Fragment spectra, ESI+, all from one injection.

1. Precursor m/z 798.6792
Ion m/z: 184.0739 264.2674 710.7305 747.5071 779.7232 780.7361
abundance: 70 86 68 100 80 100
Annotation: Head-group and chain ions give hexosylceramide: HexCer 18:1;O2/23:0, C47H91NO8, [M+H]+. It comes off at 24.0 min.
Peak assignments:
264.2674 = C18H34N+

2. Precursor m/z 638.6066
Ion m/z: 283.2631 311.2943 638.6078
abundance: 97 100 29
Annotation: Composition C40H80NO4+; not identified further. It comes off at 24.1 min.
Peak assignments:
638.6078 = precursor
311.2943 = C20H39O2+
283.2631 = C18H35O2+

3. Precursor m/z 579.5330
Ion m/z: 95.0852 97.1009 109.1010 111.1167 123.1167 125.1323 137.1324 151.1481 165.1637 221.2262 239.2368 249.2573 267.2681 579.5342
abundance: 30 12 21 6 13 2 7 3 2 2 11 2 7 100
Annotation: Composition C37H71O4+; not identified further. Class: Glycerolipids. It comes off at 24.1 min.
Peak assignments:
579.5342 = precursor
267.2681 = C18H35O+
249.2573 = C18H33+
239.2368 = C16H31O+
221.2262 = C16H29+
165.1637 = C12H21+
151.1481 = C11H19+
137.1324 = C10H17+
125.1323 = C9H17+
123.1167 = C9H15+
111.1167 = C8H15+
109.1010 = C8H13+
97.1009 = C7H13+
95.0852 = C7H11+

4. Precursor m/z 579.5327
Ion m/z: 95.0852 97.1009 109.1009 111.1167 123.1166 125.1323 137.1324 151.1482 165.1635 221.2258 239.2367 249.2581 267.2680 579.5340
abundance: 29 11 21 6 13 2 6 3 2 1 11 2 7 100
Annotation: Composition C37H71O4+; not identified further. It comes off at 24.2 min.
Peak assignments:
579.5340 = precursor
267.2680 = C18H35O+
249.2581 = C18H33+
239.2367 = C16H31O+
221.2258 = C16H29+
165.1635 = C12H21+
151.1482 = C11H19+
137.1324 = C10H17+
125.1323 = C9H17+
123.1166 = C9H15+
111.1167 = C8H15+
109.1009 = C8H13+
97.1009 = C7H13+
95.0852 = C7H11+

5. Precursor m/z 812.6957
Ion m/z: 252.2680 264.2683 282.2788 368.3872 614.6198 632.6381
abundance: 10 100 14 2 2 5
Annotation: Head-group and chain ions give hexosylceramide: HexCer 18:1;O2/24:0, C48H93NO8, [M+H]+. Double-bond positions are not determined. It comes off at 24.4 min.
Peak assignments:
282.2788 = C18H36NO+
264.2683 = C18H34N+
252.2680 = C17H34N+

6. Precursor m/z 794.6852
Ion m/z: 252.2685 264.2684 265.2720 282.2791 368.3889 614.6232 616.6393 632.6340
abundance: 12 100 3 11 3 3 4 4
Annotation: C48H92NO7+; most likely C48H93NO8 as [M+H-H2O]+. No structure assigned. It comes off at 24.4 min.
Peak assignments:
632.6340 = C42H82NO2+
616.6393 = C42H82NO+
282.2791 = C18H36NO+
264.2684 = C18H34N+
252.2685 = C17H34N+

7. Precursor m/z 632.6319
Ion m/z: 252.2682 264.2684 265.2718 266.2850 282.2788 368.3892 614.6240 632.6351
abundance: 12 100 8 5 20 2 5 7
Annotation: Composition C42H82NO2+; not identified further. Class: Sphingolipids. It comes off at 24.5 min.
Peak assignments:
632.6351 = precursor
614.6240 = C42H80NO+
282.2788 = C18H36NO+
266.2850 = C18H36N+
264.2684 = C18H34N+
252.2682 = C17H34N+

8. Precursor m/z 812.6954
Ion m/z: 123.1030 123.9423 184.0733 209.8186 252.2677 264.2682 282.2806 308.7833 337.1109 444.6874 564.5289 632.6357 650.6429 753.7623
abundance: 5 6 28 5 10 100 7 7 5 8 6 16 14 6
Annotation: Fragments are those of a hexosylceramide. Mass fits HexCer 18:1;O2/24:0, C48H93NO8, as [M+H]+. It comes off at 24.5 min.
Peak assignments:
650.6429 = C42H84NO3+
632.6357 = C42H82NO2+
264.2682 = C18H34N+
252.2677 = C17H34N+

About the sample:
Species: Homo sapiens
Instrument: LTQ Velos ETD
Sample: clinical group: undiagnosed disease patient or family member; material: cerebrospinal fluid; method: lipidomics LC-MS/MS positive mode
Dataset: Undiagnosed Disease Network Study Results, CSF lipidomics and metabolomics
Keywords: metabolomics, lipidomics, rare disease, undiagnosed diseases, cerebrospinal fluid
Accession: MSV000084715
